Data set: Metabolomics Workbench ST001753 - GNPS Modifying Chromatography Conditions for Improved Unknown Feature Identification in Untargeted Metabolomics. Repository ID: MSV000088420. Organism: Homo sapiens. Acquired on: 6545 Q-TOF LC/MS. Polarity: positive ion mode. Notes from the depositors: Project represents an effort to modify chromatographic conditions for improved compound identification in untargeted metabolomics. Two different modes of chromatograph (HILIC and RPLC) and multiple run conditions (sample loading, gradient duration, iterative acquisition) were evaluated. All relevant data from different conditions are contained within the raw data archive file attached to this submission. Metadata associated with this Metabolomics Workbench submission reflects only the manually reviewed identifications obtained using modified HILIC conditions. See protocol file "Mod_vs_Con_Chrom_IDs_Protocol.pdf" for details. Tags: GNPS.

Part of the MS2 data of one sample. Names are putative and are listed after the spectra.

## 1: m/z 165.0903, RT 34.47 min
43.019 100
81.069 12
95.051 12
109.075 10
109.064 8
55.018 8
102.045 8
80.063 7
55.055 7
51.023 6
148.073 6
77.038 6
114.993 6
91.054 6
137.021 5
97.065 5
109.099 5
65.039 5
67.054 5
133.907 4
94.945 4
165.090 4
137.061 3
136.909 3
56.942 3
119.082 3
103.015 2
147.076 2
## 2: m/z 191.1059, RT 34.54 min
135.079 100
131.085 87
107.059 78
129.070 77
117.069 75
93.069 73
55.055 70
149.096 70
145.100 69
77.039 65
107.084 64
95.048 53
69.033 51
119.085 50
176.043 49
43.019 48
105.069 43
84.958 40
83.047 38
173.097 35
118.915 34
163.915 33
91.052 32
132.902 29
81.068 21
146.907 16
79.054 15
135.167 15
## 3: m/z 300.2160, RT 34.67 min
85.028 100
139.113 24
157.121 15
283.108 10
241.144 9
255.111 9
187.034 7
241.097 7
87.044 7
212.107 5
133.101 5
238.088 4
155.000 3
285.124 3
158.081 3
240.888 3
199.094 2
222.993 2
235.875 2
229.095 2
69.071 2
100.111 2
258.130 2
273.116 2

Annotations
1 (165.0903): Composition C10H13O2+; not identified further. Estimated probability 0.98.
Assigned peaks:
m/z 43.019 C2H3O+
m/z 51.023 C4H3+
m/z 55.018 C3H3O+
m/z 55.055 C4H7+
m/z 65.039 C5H5+
m/z 67.054 C5H7+ loss of C5H6O2
m/z 77.038 C6H5+ loss of C4H8O2
m/z 81.069 C6H9+ loss of C4H4O2
m/z 91.054 C7H7+ loss of C3H6O2
m/z 97.065 C6H9O+ loss of C4H4O
m/z 109.064 C7H9O+ loss of C3H4O
m/z 165.090 C10H13O2+ precursor
2 (191.1059): Composition C12H15O2+; not identified further. Estimated probability 0.96.
Assigned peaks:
m/z 43.019 C2H3O+
m/z 69.033 C4H5O+
m/z 77.039 C6H5+
m/z 79.054 C6H7+
m/z 93.069 C7H9+ loss of C5H6O2
m/z 95.048 C6H7O+ loss of C6H8O
m/z 105.069 C8H9+ loss of C4H6O2
m/z 117.069 C9H9+ loss of C3H6O2
m/z 119.085 C9H11+ loss of C3H4O2
m/z 129.070 C10H9+ loss of C2H6O2
m/z 131.085 C10H11+ loss of C2H4O2
m/z 135.079 C9H11O+ loss of C3H4O
m/z 149.096 C10H13O+ loss of C2H2O
3 (300.2160): Level 3: CAR 9:1 | C16H29NO4 | [M+H]+. Double-bond position and branching are not determined.
Assigned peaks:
m/z 85.028 C4H5O2+
m/z 87.044 C4H7O2+
m/z 133.101 C10H13+
m/z 241.144 C13H21O4+ loss of C3H9N
